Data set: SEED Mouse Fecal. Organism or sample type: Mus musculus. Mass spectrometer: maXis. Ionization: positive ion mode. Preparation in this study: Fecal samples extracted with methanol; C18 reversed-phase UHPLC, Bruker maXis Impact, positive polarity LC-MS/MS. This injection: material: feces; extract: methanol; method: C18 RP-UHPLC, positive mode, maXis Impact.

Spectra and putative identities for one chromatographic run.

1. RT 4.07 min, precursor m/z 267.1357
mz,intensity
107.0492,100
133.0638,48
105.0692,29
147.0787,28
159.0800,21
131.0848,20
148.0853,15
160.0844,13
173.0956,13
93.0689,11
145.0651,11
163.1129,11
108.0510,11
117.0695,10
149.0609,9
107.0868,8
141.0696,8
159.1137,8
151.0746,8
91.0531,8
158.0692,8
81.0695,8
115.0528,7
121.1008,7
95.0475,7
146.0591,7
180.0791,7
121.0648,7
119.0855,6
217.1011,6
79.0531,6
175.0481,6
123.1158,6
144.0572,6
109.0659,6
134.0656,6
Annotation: Fragments: 133.0638 C9H9O+, 107.0492 C7H7O+, 105.0692 C8H9+. Ion formula C18H19O2+; adduct and structure open.

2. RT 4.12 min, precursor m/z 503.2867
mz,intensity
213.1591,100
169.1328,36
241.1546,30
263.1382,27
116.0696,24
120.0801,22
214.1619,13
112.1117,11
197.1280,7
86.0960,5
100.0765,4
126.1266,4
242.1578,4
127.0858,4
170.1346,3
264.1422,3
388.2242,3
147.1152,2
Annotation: Ion formula C26H39N4O6+; adduct and structure open.

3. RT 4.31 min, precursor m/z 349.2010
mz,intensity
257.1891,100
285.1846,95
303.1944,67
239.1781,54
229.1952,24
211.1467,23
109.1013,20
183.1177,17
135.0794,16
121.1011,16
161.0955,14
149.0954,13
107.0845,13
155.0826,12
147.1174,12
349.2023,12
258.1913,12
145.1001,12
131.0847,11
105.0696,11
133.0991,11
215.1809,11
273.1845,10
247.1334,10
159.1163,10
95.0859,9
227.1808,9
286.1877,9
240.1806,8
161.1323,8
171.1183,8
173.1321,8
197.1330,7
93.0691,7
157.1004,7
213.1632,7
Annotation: Fragments: 303.1944 C19H27O3+, 285.1846 C19H25O2+, 257.1891 C18H25O+, 239.1781 C18H23+, 229.1952 C17H25+, 211.1467 C16H19+. Ion C20H29O5+, likely [M+H]+ of C20H28O5; structure open.
Structure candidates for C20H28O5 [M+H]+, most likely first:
Gibberellin A53, C=C1CC23CC1(O)CCC2C1(C)CCCC(C)(C(=O)O)C1C3C(=O)O, p=15%
C=C1CC23CC1CCC2C1(CO)CCCC(C)(C(=O)O)C1C3C(=O)O, p=13%
Gibberellin A14, C=C1CC23CC1CCC2C1(C)CCC(O)C(C)(C(=O)O)C1C3C(=O)O, p=8%
C=C1CC23CC1CCC2C1(C)CCCC(C)(C(=O)O)C1(O)C3C(=O)O, p=4%
none of these, p=60%

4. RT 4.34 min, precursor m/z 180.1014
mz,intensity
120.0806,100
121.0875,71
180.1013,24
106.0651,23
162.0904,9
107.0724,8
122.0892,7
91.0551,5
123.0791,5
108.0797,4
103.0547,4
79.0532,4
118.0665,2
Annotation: Fragment formulas: 162.0904 C10H12NO+, 120.0806 C8H10N+, 106.0651 C7H8N+. Ion formula C10H14NO2+; adduct and structure open.

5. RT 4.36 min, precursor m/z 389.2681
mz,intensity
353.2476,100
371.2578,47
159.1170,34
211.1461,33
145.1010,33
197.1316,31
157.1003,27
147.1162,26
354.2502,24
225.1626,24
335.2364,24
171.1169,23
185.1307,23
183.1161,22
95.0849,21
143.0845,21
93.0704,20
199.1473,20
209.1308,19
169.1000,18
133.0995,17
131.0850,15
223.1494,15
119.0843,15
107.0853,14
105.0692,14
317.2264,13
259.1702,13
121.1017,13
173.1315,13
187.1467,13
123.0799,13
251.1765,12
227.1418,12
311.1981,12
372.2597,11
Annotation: Fragment formulas: 371.2578 C24H35O3+, 353.2476 C24H33O2+, 211.1461 C16H19+, 159.1170 C12H15+. C24H40O6, seen as [M+H-2H2O]+. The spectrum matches 3alpha,6beta,7beta,12alpha-Tetrahydroxy-5beta-cholan-24-oic Acid, CC(CCC(=O)O)C1CCC2C3C(O)C(O)C4CC(O)CCC4(C)C3CC(O)C12C (MSI level 2). The spectrum does not separate it from 2b-Hydroxycholate (CC(CCC(=O)O)C1CCC2C3C(O)CC4CC(O)C(O)CC4(C)C3CC(O)C12C).

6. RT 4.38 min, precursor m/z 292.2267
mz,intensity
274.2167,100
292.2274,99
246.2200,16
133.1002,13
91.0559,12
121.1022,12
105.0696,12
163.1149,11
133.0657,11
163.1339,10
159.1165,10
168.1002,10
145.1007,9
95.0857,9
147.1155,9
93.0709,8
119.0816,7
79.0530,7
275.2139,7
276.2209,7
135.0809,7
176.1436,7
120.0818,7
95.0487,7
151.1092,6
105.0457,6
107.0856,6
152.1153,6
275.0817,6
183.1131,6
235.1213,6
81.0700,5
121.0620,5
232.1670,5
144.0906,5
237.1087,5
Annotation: Peaks explained: 274.2167 C18H28NO+, 246.2200 C17H28N+, 133.1002 C10H13+. Ion formula C18H30NO2+; adduct and structure open.
Structure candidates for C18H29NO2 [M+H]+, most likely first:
1-hept-2-ynyl-4-[(E)-3-hydroxyoct-1-enyl]azetidin-2-one, CCCCC#CCN1C(=O)CC1C=CC(O)CCCCC, p=6%
13-iminooctadec-9-en-17-ynoic acid, C#CCCCC(=N)CCC=CCCCCCCCC(=O)O, p=5%
CC12CCCC1C1C(O)CC3NC(=O)CCC3(C)C1CC2, p=3%
none of these, p=86%

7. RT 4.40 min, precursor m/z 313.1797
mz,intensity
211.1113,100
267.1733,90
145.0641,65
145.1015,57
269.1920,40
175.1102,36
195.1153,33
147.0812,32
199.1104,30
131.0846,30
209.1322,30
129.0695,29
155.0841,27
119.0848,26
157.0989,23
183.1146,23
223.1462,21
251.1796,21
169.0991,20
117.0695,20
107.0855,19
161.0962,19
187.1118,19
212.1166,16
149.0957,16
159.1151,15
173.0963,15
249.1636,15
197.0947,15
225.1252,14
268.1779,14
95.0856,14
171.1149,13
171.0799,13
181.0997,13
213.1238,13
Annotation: Fragments: 267.1733 C19H23O+, 211.1113 C15H15O+, 145.0641 C10H9O+. Ion formula C20H25O3+; adduct and structure open.

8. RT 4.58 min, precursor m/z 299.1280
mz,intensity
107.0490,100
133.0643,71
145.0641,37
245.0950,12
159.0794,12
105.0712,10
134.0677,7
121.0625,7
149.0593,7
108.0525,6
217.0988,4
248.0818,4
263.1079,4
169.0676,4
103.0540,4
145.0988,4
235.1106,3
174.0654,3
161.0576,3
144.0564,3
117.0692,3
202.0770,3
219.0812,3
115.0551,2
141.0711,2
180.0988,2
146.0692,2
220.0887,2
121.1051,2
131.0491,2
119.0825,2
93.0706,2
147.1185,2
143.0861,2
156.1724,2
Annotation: Fragment formulas: 245.0950 C18H13O+, 145.0641 C10H9O+, 133.0643 C9H9O+, 107.0490 C7H7O+. Tentative: Enterolactone (C18H18O4, [M+H]+), C1(Cc2cccc(O)c2)COC(=O)C1Cc1cccc(O)c1, or a close isomer.

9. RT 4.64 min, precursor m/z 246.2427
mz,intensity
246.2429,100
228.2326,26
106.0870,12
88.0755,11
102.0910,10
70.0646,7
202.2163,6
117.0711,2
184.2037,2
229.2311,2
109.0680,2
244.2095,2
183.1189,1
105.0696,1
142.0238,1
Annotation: Assigned ions: 228.2326 C14H30NO+, 202.2163 C12H28NO+, 184.2037 C12H26N+. Ion formula C14H32NO2+; adduct and structure open.

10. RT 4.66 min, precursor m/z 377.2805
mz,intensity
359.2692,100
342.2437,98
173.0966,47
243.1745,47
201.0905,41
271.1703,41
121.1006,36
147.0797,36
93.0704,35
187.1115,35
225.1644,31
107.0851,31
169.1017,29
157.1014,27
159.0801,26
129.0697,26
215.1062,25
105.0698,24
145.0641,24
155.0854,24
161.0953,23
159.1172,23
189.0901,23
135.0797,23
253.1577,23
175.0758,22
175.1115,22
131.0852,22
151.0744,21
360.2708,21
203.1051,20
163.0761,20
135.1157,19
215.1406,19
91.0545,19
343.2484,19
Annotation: Fragments: 359.2692 C22H35N2O2+, 342.2437 C22H32NO2+, 243.1745 C17H23O+, 173.0966 C12H13O+. Ion C22H37N2O3+, likely [M+H]+ of C22H36N2O3; structure open.

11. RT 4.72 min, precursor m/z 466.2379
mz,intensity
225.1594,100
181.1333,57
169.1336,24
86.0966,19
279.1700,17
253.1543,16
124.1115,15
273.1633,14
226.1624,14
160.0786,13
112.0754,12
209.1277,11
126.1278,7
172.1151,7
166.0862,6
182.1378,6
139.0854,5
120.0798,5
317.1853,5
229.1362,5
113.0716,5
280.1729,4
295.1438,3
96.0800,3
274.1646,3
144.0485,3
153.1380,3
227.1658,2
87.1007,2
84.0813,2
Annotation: Main product ions: 225.1594 C12H21N2O2+, 181.1333 C10H17N2O+. Ion C23H36N3O5S+, likely [M+H]+ of C23H35N3O5S; structure open.

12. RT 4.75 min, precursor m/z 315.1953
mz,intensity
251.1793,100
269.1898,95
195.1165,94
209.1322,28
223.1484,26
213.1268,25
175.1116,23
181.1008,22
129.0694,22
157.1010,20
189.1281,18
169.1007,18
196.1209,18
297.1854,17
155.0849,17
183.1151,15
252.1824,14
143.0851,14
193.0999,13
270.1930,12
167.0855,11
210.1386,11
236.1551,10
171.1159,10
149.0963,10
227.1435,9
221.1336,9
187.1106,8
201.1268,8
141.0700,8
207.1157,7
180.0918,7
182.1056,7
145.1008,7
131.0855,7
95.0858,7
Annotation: Main product ions: 269.1898 C19H25O+, 251.1793 C19H23+, 195.1165 C15H15+. Ion C20H27O3+, likely [M+H]+ of C20H26O3; structure open.

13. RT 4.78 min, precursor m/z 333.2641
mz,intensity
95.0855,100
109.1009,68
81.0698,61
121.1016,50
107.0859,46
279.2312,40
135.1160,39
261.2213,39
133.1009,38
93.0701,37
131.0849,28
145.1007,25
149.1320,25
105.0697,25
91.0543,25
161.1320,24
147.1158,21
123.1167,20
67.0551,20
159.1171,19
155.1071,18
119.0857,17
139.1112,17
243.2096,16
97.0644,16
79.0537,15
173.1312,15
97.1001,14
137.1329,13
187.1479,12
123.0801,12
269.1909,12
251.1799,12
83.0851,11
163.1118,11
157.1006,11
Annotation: Assigned ions: 109.1009 C8H13+, 95.0855 C7H11+, 81.0698 C6H9+. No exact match. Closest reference: 13,14-dihydro Prostaglandin F1-alpha, CCCCCC(O)CCC1C(O)CC(O)C1CCCCCCC(=O)O ([M+H]+ 359.2792), shifted by -26.0157 (-C2H2). So [M+H]+ of C18H36O5. The scaffold is a hypothesis.

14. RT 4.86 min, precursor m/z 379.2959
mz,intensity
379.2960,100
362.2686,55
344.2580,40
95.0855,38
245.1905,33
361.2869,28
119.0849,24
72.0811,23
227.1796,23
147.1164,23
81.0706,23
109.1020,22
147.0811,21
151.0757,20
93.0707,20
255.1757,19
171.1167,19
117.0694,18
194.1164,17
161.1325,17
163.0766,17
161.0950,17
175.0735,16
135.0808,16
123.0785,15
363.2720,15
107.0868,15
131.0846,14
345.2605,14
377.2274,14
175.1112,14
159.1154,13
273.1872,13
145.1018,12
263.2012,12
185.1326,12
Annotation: Fragments: 362.2686 C22H36NO3+, 344.2580 C22H34NO2+, 245.1905 C17H25O+, 95.0855 C7H11+. Ion formula C22H39N2O3+; adduct and structure open.

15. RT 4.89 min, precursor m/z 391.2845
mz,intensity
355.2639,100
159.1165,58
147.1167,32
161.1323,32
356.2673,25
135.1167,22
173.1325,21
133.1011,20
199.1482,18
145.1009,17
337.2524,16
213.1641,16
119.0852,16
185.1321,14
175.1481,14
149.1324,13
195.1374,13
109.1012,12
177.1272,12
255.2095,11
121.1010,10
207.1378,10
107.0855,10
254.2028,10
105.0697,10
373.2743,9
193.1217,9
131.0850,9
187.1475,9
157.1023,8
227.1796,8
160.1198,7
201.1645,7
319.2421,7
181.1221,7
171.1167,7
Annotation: Fragments: 355.2639 C24H35O2+, 159.1165 C12H15+, 147.1167 C11H15+. Ion C24H39O4+, likely [M+H]+ of C24H38O4; structure open.
Structure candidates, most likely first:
CC(CCC(=O)O)C1CCC2C3CC(=O)C4CC(O)CCC4(C)C3CCC12C as [M+H]+, p=16%
3beta,7beta-Dihydroxychol-5-en-24-oic Acid, CC(CCC(=O)O)C1CCC2C3C(O)C=C4CC(O)CCC4(C)C3CCC12C as [M+H]+, p=6%
Muricholic acid, CC(CCC(=O)O)C1CCC2C3C(O)C(O)C4CC(O)CCC4(C)C3CCC12C as [M+H-H2O]+, p=4%
12alpha-hydroxy-3-oxo-5beta-cholan-24-oate, CC(CCC(=O)O)C1CCC2C3CCC4CC(=O)CCC4(C)C3CC(O)C12C as [M+H]+, p=4%
none of these, p=70%

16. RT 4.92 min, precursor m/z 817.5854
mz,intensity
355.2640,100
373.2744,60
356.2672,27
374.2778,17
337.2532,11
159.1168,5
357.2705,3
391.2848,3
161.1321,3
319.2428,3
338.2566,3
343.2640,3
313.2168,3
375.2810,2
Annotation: Fragments: 373.2744 C24H37O3+, 355.2640 C24H35O2+. Ion formula C48H81O10+; adduct and structure open. Likely class: Steroids and steroid derivatives.
Structure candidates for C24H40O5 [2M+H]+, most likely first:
cholic acid, CC(CCC(=O)O)C1CCC2C3C(O)CC4CC(O)CCC4(C)C3CC(O)C12C, p=30%
none of these, p=70%

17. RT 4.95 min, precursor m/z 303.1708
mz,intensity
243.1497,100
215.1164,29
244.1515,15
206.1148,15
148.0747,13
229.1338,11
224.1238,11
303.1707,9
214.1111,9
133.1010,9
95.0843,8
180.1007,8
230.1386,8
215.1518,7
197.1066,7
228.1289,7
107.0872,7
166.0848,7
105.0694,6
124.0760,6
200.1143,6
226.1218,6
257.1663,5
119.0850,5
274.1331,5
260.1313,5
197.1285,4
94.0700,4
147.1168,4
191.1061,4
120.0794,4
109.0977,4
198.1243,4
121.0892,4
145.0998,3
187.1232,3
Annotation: Assigned ions: 243.1497 C15H19N2O+, 215.1164 C13H15N2O+. Ion C17H23N2O3+, likely [M+H]+ of C17H22N2O3; structure open.
Structure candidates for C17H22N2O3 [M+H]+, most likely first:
CCC1=C(C)C(=O)NC1=Cc1[nH]c(C)c(CCC(=O)O)c1C, p=15%
CCC1=C(CC)C(=Cc2[nH]cc(CCC(=O)O)c2C)NC1=O, p=5%
CCC1=C(C)C(=O)NC1=Cc1cc(C)c(CCCC(=O)O)[nH]1, p=3%
none of these, p=77%

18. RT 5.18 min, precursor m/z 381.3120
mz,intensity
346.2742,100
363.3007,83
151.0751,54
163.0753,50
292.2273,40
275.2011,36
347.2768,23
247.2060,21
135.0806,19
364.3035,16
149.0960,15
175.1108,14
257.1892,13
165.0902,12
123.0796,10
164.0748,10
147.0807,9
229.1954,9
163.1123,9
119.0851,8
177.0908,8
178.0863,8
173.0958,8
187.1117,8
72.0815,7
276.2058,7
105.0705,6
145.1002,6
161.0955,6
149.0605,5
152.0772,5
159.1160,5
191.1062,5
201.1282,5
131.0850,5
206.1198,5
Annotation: Assigned ions: 363.3007 C22H39N2O2+, 346.2742 C22H36NO2+. Best ion formula, uncertain: C22H41N2O3+.
